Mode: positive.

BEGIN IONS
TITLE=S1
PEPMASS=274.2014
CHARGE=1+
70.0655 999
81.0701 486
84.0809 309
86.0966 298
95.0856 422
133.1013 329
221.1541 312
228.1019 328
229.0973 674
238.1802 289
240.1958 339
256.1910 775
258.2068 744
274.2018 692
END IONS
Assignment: Ion formula C14H28NO4+; adduct and structure open. Observed at 146 s.
Fragment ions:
274.2018 C14H28NO4+ precursor
256.1910 C14H26NO3+
238.1802 C14H24NO2+
221.1541 C14H21O2+
133.1013 C10H13+
95.0856 C7H11+
81.0701 C6H9+

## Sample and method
Species: Mus musculus
MS platform: Q Exactive
Material: feces
Method: C18 positive mode DDA Q Exactive
Dataset: Maternal Infant Mouse Antibiotics
Repository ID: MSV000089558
